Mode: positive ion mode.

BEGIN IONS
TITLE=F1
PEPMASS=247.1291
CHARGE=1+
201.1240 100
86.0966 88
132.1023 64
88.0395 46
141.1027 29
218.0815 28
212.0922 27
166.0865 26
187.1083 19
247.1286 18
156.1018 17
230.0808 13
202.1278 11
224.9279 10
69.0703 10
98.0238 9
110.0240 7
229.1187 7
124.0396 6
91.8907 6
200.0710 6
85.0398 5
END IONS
[M+H]+ of C10H18N2O5. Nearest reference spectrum aspartylleucine, OC(=O)CC(N)C(=O)NC(CC(C)C)C(=O)O; the fit is partial, so an isomer is as likely. (Organic acids and derivatives > Carboxylic acids and derivatives). Eluted at 1.7 min.
Assigned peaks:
  69.0703 C5H9+ loss of C5H10N2O5
  85.0398 C3H5N2O+ loss of C7H14O4
  86.0966 C5H12N+ loss of C5H7NO5
  88.0395 C3H6NO2+ loss of C7H13NO3
  98.0238 C4H4NO2+ loss of C6H15NO3
  110.0240 C5H4NO2+ loss of C5H15NO3
  124.0396 C6H6NO2+ loss of C4H13NO3
  132.1023 C6H14NO2+ loss of C4H5NO3
  141.1027 C7H13N2O+ loss of C3H6O4
  156.1018 C8H14NO2+ loss of C2H5NO3
  166.0865 C9H12NO2+ loss of CH7NO3
  187.1083 C8H15N2O3+ loss of C2H4O2
  201.1240 C9H17N2O3+ loss of CH2O2
  212.0922 C10H14NO4+ loss of H2O + NH3
  229.1187 C10H17N2O4+ loss of H2O
  247.1286 C10H19N2O5+ (precursor)

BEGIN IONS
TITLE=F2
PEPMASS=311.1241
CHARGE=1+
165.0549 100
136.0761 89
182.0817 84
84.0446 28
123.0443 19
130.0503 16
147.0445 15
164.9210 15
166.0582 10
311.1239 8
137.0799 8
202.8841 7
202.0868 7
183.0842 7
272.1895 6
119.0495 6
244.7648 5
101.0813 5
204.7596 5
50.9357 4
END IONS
[M+H]+ of Glutamyltyrosine (C14H18N2O6); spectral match. NC(CCC(O)=NC(Cc1ccc(O)cc1)C(=O)O)C(=O)O Isomers are not excluded. Eluted at 2.0 min.
Assigned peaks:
  84.0446 C4H6NO+
  119.0495 C8H7O+ loss of C6H12N2O5
  123.0443 C7H7O2+ loss of C7H12N2O4
  130.0503 C5H8NO3+ loss of C9H11NO3
  136.0761 C8H10NO+ tyrosine immonium
  147.0445 C9H7O2+ loss of C5H12N2O4
  165.0549 C9H9O3+ loss of C5H10N2O3
  182.0817 C9H12NO3+ loss of C5H7NO3
  202.0868 C12H12NO2+ loss of C2H7NO4
  311.1239 C14H19N2O6+ (precursor)

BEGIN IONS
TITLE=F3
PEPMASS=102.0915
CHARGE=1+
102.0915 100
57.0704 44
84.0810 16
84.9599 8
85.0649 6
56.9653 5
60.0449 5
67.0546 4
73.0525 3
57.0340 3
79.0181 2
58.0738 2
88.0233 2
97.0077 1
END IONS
Ion formula C5H12NO+; adduct and structure open. (p = 1.00). Eluted at 2.1 min.
Assigned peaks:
  57.0340 C3H5O+ loss of C2H7N
  57.0704 C4H9+ loss of CH3NO
  60.0449 C2H6NO+ loss of C3H6
  67.0546 C5H7+ loss of H2O + NH3
  84.0810 C5H10N+ loss of H2O
  85.0649 C5H9O+ loss of NH3
  102.0915 C5H12NO+ (precursor)

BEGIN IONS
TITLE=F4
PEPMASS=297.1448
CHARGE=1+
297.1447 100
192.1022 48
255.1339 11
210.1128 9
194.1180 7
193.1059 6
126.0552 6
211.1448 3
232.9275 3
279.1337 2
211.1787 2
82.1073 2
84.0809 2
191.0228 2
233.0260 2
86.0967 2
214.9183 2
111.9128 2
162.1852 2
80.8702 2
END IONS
Likely formula C14H20N2O5 ([M+H]+, ion C14H21N2O5+). Likely class: Carboxylic acids and derivatives. (p = 0.85). Eluted at 2.3 min.
Assigned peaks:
  126.0552 C6H8NO2+ loss of C8H13NO3
  192.1022 C11H14NO2+ loss of C3H7NO3
  194.1180 C11H16NO2+ loss of C3H5NO3
  210.1128 C11H16NO3+ loss of C3H5NO2
  211.1448 C11H19N2O2+ loss of C3H2O3
  255.1339 C12H19N2O4+ loss of C2H2O
  279.1337 C14H19N2O4+ loss of H2O
  297.1447 C14H21N2O5+ (precursor)
Possible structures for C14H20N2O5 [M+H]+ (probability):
  CC(=O)NC(CCCCn1cc(O)c(=O)cc1C)C(=O)O (in silico), p=0.10
  CC(=O)NC(CCCCn1ccc(=O)c(O)c1C)C(=O)O (in silico), p=0.05
  CC(=O)NC(CCCCNCC(=O)c1ccco1)C(=O)O (in silico), p=0.03
  not listed, p=0.82

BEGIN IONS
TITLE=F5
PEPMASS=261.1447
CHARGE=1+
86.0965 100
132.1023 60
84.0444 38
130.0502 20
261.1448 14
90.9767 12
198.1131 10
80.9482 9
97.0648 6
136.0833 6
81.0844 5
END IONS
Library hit: gamma-Glutamylleucine; C11H20N2O5; [M+H]+; CC(C)CC(NC(=O)CCC(N)C(=O)O)C(=O)O. Isomers are not excluded. Compound class: Carboxylic acids and derivatives. Eluted at 2.6 min.
Assigned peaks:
  84.0444 C4H6NO+ loss of C7H15NO4
  86.0965 C5H12N+ loss of C6H9NO5
  130.0502 C5H8NO3+ loss of C6H13NO2
  132.1023 C6H14NO2+ loss of C5H7NO3
  198.1131 C10H16NO3+ loss of CH5NO2
  261.1448 C11H21N2O5+ (precursor)

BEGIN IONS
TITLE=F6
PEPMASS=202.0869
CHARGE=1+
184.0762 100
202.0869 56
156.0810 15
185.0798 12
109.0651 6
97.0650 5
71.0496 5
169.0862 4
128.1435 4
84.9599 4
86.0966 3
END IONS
Best formula C12H11NO2 as [M+H]+; not identified further. Eluted at 2.7 min.
Assigned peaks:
  71.0496 C4H7O+ loss of C8H5NO
  97.0650 C6H9O+ loss of C6H3NO
  109.0651 C7H9O+ loss of C5H3NO
  156.0810 C11H10N+ loss of CH2O2
  184.0762 C12H10NO+ loss of H2O
  202.0869 C12H12NO2+ (precursor)

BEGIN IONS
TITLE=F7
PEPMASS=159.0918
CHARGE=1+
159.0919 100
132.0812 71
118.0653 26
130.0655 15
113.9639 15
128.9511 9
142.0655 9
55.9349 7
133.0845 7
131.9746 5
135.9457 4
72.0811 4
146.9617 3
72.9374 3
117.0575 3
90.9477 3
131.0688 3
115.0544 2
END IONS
Ion formula C10H11N2+; adduct and structure open. (p = 0.96). Eluted at 2.7 min.
Assigned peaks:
  118.0653 C8H8N+ loss of C2H3N
  130.0655 C9H8N+ loss of CH3N
  132.0812 C9H10N+ loss of HCN
  142.0655 C10H8N+ loss of NH3
  159.0919 C10H11N2+ (precursor)

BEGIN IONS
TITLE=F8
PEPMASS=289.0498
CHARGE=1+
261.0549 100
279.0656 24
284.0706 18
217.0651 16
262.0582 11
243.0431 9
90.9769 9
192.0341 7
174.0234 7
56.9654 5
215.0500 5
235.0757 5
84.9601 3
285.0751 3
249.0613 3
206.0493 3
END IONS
No confident match or formula. Eluted at 2.7 min.

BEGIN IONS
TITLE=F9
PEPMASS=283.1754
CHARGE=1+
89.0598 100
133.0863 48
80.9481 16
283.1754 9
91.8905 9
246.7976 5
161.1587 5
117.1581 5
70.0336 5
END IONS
Best structure, with high confidence: Hexaethylene glycol, OCCOCCOCCOCCOCCOCCO (C12H26O7, [M+H]+). Likely class: Organooxygen compounds. (p = 0.95). Eluted at 2.9 min.
Assigned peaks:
  89.0598 C4H9O2+ loss of C8H18O5
  133.0863 C6H13O3+ loss of C6H14O4
  283.1754 C12H27O7+ (precursor)
Possible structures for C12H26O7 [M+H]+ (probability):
  Hexaethylene glycol, OCCOCCOCCOCCOCCOCCO, p=0.95
  not listed, p=0.05

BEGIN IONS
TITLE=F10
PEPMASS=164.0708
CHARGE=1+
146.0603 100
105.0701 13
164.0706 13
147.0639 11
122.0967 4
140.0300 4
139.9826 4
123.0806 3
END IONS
Likely formula C9H9NO2 ([M+H]+, ion C9H10NO2+). (p = 0.95). Eluted at 3.0 min.
Assigned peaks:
  105.0701 C8H9+ loss of CHNO2
  146.0603 C9H8NO+ loss of H2O
  164.0706 C9H10NO2+ (precursor)
Possible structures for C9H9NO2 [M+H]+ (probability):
  5H-quinoline-6,6-diol, OC1(O)C=Cc2ncccc2C1, p=0.09
  2-methyl-2-oxido-3H-isoindol-2-ium-1-one, C[N+]1([O-])Cc2ccccc2C1=O, p=0.04
  3-hydroxy-3-methyloxindole, CC1(O)C(=O)Nc2ccccc21, p=0.04
  not listed, p=0.83

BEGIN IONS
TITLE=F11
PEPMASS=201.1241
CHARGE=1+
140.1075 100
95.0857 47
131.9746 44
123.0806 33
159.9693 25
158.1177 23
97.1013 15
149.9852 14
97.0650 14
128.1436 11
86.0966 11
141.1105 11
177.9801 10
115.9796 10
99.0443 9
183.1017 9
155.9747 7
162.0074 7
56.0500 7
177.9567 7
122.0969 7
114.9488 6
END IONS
Ion formula C9H17N2O3+; adduct and structure open. (p = 1.00). Eluted at 3.1 min.
Assigned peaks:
  56.0500 C3H6N+ loss of C6H11NO3
  86.0966 C5H12N+ loss of C4H5NO3
  95.0857 C7H11+ loss of C2H6N2O3
  97.0650 C6H9O+ loss of C3H8N2O2
  97.1013 C7H13+ loss of C2H4N2O3
  99.0443 C5H7O2+ loss of C4H10N2O
  122.0969 C8H12N+ loss of CH5NO3
  123.0806 C8H11O+ loss of CH6N2O2
  140.1075 C8H14NO+ loss of CH3NO2
  158.1177 C8H16NO2+ loss of HNCO

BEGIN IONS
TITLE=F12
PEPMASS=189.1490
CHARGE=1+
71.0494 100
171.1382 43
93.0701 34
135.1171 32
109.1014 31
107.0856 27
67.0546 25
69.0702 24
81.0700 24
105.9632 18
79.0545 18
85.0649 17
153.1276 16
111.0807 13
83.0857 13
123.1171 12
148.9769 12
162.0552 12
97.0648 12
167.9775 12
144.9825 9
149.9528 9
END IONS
Likely formula C10H20O3 ([M+H]+, ion C10H21O3+). (p = 0.94). Eluted at 3.1 min.
Assigned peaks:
  67.0546 C5H7+ loss of C5H14O3
  69.0702 C5H9+ loss of C5H12O3
  71.0494 C4H7O+ loss of C6H14O2
  79.0545 C6H7+ loss of C4H14O3
  81.0700 C6H9+ loss of C4H12O3
  83.0857 C6H11+ loss of C4H10O3
  85.0649 C5H9O+ loss of C5H12O2
  93.0701 C7H9+ loss of C3H12O3
  97.0648 C6H9O+ loss of C4H12O2
  107.0856 C8H11+ loss of C2H10O3
  109.1014 C8H13+ loss of C2H8O3
  111.0807 C7H11O+ loss of C3H10O2
  123.1171 C9H15+ loss of CH6O3
  135.1171 C10H15+ loss of 3 H2O
  153.1276 C10H17O+ loss of 2 H2O
  171.1382 C10H19O2+ loss of H2O
Possible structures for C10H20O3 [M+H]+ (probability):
  10-Hydroxydecanoic acid, O=C(O)CCCCCCCCCO, p=0.06
  2,6-Dimethyl-7-octene-2,3,6-triol, C=CC(C)(O)CCC(O)C(C)(C)O, p=0.04
  not listed, p=0.90

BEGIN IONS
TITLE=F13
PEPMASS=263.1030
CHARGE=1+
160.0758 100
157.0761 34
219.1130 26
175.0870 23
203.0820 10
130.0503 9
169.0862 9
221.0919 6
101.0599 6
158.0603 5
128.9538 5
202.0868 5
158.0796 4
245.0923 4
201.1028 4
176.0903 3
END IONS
Likely formula C13H14N2O4 ([M+H]+, ion C13H15N2O4+). (p = 0.98). Eluted at 3.2 min.
Assigned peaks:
  101.0599 C5H9O2+ loss of C8H6N2O2
  130.0503 C5H8NO3+ loss of C8H7NO
  157.0761 C10H9N2+ loss of C3H6O4
  158.0603 C10H8NO+ loss of C3H7NO3
  160.0758 C10H10NO+ loss of C3H5NO3
  169.0862 C9H13O3+ loss of C4H2N2O
  175.0870 C10H11N2O+ loss of C3H4O3
  202.0868 C12H12NO2+ loss of CH3NO2
  203.0820 C11H11N2O2+ loss of C2H4O2
  219.1130 C12H15N2O2+ loss of CO2
  221.0919 C11H13N2O3+ loss of C2H2O
Possible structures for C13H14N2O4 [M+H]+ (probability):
  O=C(O)CC(=O)NCCc1c[nH]c2ccc(O)cc12 (in silico), p=0.05
  2-acetamido-3-(5-hydroxy-1H-indol-3-yl)propanoic acid, CC(=O)NC(Cc1c[nH]c2ccc(O)cc12)C(=O)O, p=0.05
  not listed, p=0.90

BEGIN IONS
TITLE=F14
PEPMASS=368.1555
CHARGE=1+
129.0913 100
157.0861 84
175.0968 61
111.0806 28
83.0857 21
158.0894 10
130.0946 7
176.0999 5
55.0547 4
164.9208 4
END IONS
Likely formula C14H22O10 ([M+NH4]+, ion C14H26NO10+). (p = 0.95). Eluted at 3.3 min.
Assigned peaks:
  55.0547 C4H7+
  83.0857 C6H11+
  111.0806 C7H11O+
  129.0913 C7H13O2+
  157.0861 C8H13O3+
  175.0968 C8H15O4+ loss of C6H11NO6
Possible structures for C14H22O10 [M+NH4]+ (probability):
  O=C(O)CCCCCCC(=O)OC1OC(C(=O)O)C(O)C(O)C1O (in silico), p=0.16
  not listed, p=0.84

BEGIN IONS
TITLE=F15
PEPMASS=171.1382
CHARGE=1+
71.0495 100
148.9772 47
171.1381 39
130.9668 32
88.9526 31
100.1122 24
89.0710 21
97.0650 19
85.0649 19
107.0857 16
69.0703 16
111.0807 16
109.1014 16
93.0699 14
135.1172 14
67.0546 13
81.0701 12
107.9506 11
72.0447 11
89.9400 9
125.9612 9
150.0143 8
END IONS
Likely formula C10H18O2 ([M+H]+, ion C10H19O2+). (p = 0.94). Eluted at 3.3 min.
Assigned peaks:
  67.0546 C5H7+ loss of C5H12O2
  69.0703 C5H9+ loss of C5H10O2
  71.0495 C4H7O+ loss of C6H12O
  81.0701 C6H9+ loss of C4H10O2
  85.0649 C5H9O+ loss of C5H10O
  93.0699 C7H9+ loss of C3H10O2
  97.0650 C6H9O+ loss of C4H10O
  107.0857 C8H11+ loss of C2H8O2
  109.1014 C8H13+ loss of C2H6O2
  111.0807 C7H11O+ loss of C3H8O
  135.1172 C10H15+ loss of 2 H2O
  171.1381 C10H19O2+ (precursor)

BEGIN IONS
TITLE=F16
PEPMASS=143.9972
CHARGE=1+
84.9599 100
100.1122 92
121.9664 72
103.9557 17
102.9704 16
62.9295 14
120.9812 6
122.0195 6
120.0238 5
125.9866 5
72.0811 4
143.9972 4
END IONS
No confident match or formula. Eluted at 3.4 min.

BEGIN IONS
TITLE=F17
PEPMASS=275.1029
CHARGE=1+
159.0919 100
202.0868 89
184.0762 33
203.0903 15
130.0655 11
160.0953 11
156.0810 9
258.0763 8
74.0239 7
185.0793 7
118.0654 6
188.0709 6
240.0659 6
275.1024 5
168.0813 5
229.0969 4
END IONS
Formula C14H14N2O4 ([M+H]+), rings plus double bonds: 9. No structure assigned. Eluted at 3.4 min.
Assigned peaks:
  74.0239 C2H4NO2+
  118.0654 C8H8N+ loss of C6H7NO4
  130.0655 C9H8N+ loss of C5H7NO4
  156.0810 C11H10N+ loss of C3H5NO4
  159.0919 C10H11N2+ loss of C4H4O4
  168.0813 C12H10N+ loss of C2H5NO4
  184.0762 C12H10NO+ loss of C2H5NO3
  188.0709 C11H10NO2+ loss of C3H5NO2
  202.0868 C12H12NO2+ loss of C2H3NO2
  240.0659 C14H10NO3+ loss of H2O + NH3
  258.0763 C14H12NO4+ loss of NH3
  275.1024 C14H15N2O4+ (precursor)

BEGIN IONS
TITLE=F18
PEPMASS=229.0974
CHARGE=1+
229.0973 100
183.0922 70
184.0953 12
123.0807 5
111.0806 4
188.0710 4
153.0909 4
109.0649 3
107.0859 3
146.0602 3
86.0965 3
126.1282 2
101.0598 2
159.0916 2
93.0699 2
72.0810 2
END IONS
Likely formula C13H12N2O2 ([M+H]+, ion C13H13N2O2+). (p = 0.90). Eluted at 3.4 min.
Assigned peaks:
  109.0649 C7H9O+ loss of C6H4N2O
  146.0602 C9H8NO+ loss of C4H5NO
  183.0922 C12H11N2+ loss of CH2O2
  188.0710 C11H10NO2+ loss of C2H3N
  229.0973 C13H13N2O2+ (precursor)
Possible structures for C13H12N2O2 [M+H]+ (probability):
  CC1=NC(C(=O)O)Cc2c1[nH]c1ccccc21, p=0.34
  1,4,5,10-tetrahydrophenazine-1-carboxylic acid, O=C(O)C1C=CCC2=C1Nc1ccccc1N2, p=0.17
  CC1=NCC(C(=O)O)c2c1[nH]c1ccccc21, p=0.06
  not listed, p=0.43

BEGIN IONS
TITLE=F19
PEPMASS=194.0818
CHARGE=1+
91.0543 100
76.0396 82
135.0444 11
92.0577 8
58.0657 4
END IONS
Best structure, with high confidence: Phenylacetylglycine, O=C(O)CNC(=O)Cc1ccccc1 (C10H11NO3, [M+H]+). (p = 0.93). Eluted at 3.4 min.
Assigned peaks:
  76.0396 C2H6NO2+ loss of C8H6O
  91.0543 C7H7+ benzyl/tropylium
  135.0444 C8H7O2+ loss of C2H5NO
Possible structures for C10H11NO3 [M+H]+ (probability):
  Phenylacetylglycine, O=C(O)CNC(=O)Cc1ccccc1, p=0.93
  not listed, p=0.07

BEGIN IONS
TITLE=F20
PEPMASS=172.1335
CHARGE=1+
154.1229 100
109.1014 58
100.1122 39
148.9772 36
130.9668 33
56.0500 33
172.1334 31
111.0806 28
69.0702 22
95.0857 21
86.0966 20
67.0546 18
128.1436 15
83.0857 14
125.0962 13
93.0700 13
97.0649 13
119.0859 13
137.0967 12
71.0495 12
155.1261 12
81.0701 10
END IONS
Ion formula C9H18NO2+; adduct and structure open. May be an in-source fragment. (p = 1.00). Eluted at 3.4 min.
Assigned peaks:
  56.0500 C3H6N+ loss of C6H12O2
  67.0546 C5H7+ loss of C4H11NO2
  69.0702 C5H9+ loss of C4H9NO2
  71.0495 C4H7O+ loss of C5H11NO
  81.0701 C6H9+ loss of C3H9NO2
  83.0857 C6H11+ loss of C3H7NO2
  86.0966 C5H12N+ loss of C4H6O2
  93.0700 C7H9+ loss of C2H9NO2
  95.0857 C7H11+ loss of C2H7NO2
  97.0649 C6H9O+ loss of C3H9NO
  100.1122 C6H14N+ loss of C3H4O2
  109.1014 C8H13+ loss of CH5NO2
  111.0806 C7H11O+ loss of C2H7NO
  119.0859 C9H11+ loss of 2 H2O + NH3
  125.0962 C8H13O+ loss of CH5NO
  128.1436 C8H18N+ loss of CO2
  137.0967 C9H13O+ loss of H2O + NH3
  154.1229 C9H16NO+ loss of H2O
  172.1334 C9H18NO2+ (precursor)

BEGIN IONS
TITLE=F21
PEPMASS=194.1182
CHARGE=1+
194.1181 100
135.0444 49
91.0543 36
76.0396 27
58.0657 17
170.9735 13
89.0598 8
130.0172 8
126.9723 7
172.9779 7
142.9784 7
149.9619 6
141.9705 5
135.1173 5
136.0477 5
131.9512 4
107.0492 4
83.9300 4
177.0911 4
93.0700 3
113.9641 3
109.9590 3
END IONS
Ion formula C11H16NO2+; adduct and structure open. (p = 1.00). Eluted at 3.4 min.
Assigned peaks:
  58.0657 C3H8N+ loss of C8H8O2
  76.0396 C2H6NO2+ loss of C9H10
  91.0543 C7H7+ loss of C4H9NO2
  93.0700 C7H9+ loss of C4H7NO2
  107.0492 C7H7O+ loss of C4H9NO
  135.0444 C8H7O2+ loss of C3H9N
  135.1173 C10H15+ loss of CHNO2
  177.0911 C11H13O2+ loss of NH3
  194.1181 C11H16NO2+ (precursor)

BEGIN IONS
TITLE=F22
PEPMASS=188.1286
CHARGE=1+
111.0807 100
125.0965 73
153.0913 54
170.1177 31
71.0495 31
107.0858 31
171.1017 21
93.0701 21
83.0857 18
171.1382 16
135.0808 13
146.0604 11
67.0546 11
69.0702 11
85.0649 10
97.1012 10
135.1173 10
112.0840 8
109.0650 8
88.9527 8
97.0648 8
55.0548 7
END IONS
Ion formula C9H18NO3+; adduct and structure open. (p = 0.96). Eluted at 3.4 min.
Assigned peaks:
  55.0548 C4H7+ loss of C5H11NO3
  67.0546 C5H7+ loss of C4H11NO3
  69.0702 C5H9+ loss of C4H9NO3
  71.0495 C4H7O+ loss of C5H11NO2
  83.0857 C6H11+ loss of C3H7NO3
  85.0649 C5H9O+ loss of C4H9NO2
  93.0701 C7H9+ loss of C2H9NO3
  97.0648 C6H9O+ loss of C3H9NO2
  97.1012 C7H13+ loss of C2H5NO3
  107.0858 C8H11+ loss of CH7NO3
  109.0650 C7H9O+ loss of C2H9NO2
  111.0807 C7H11O+ loss of C2H7NO2
  125.0965 C8H13O+ loss of CH5NO2
  135.0808 C9H11O+ loss of 2 H2O + NH3
  153.0913 C9H13O2+ loss of H2O + NH3
  170.1177 C9H16NO2+ loss of H2O
  171.1017 C9H15O3+ loss of NH3

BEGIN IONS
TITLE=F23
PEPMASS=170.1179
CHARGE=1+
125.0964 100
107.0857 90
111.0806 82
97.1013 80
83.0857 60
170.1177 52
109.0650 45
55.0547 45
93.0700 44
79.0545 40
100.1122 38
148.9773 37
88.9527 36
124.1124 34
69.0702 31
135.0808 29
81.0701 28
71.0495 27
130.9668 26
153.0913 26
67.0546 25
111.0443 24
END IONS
Ion formula C9H16NO2+; adduct and structure open. (p = 0.97). Eluted at 3.5 min.
Assigned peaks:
  55.0547 C4H7+ loss of C5H9NO2
  67.0546 C5H7+ loss of C4H9NO2
  69.0702 C5H9+ loss of C4H7NO2
  71.0495 C4H7O+ loss of C5H9NO
  79.0545 C6H7+ loss of C3H9NO2
  81.0701 C6H9+ loss of C3H7NO2
  83.0857 C6H11+ loss of C3H5NO2
  93.0700 C7H9+ loss of C2H7NO2
  97.1013 C7H13+ loss of C2H3NO2
  100.1122 C6H14N+ loss of C3H2O2
  107.0857 C8H11+ loss of CH5NO2
  109.0650 C7H9O+ loss of C2H7NO
  111.0443 C6H7O2+ loss of C3H9N
  111.0806 C7H11O+ loss of C2H5NO
  124.1124 C8H14N+ loss of CH2O2
  125.0964 C8H13O+ loss of CH3NO
  135.0808 C9H11O+ loss of H2O + NH3
  153.0913 C9H13O2+ loss of NH3
  170.1177 C9H16NO2+ (precursor)

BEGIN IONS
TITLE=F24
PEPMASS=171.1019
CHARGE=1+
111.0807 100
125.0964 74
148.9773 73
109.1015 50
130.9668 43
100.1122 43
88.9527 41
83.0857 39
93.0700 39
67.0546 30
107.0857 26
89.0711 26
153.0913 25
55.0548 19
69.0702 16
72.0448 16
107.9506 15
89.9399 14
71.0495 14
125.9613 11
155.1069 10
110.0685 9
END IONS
Likely formula C9H14O3 ([M+H]+, ion C9H15O3+). (p = 0.92). Eluted at 3.5 min.
Assigned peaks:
  55.0548 C4H7+ loss of C5H8O3
  67.0546 C5H7+ loss of C4H8O3
  69.0702 C5H9+ loss of C4H6O3
  71.0495 C4H7O+ loss of C5H8O2
  83.0857 C6H11+ loss of C3H4O3
  93.0700 C7H9+ loss of C2H6O3
  107.0857 C8H11+ loss of CH2O2 + H2O
  109.1015 C8H13+ loss of CH2O3
  111.0807 C7H11O+ loss of C2H4O2
  125.0964 C8H13O+ loss of CH2O2
  153.0913 C9H13O2+ loss of H2O

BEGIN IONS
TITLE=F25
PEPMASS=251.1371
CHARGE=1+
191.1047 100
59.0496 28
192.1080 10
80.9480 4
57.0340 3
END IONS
Unassigned. Eluted at 3.6 min.

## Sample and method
Source: Rattus norvegicus
MS platform: Q Exactive
Time: baseline
Sex: male
Study: Nicotine Feeding Response Metabolomics
Tags: nicotine, untargetted metabolomics
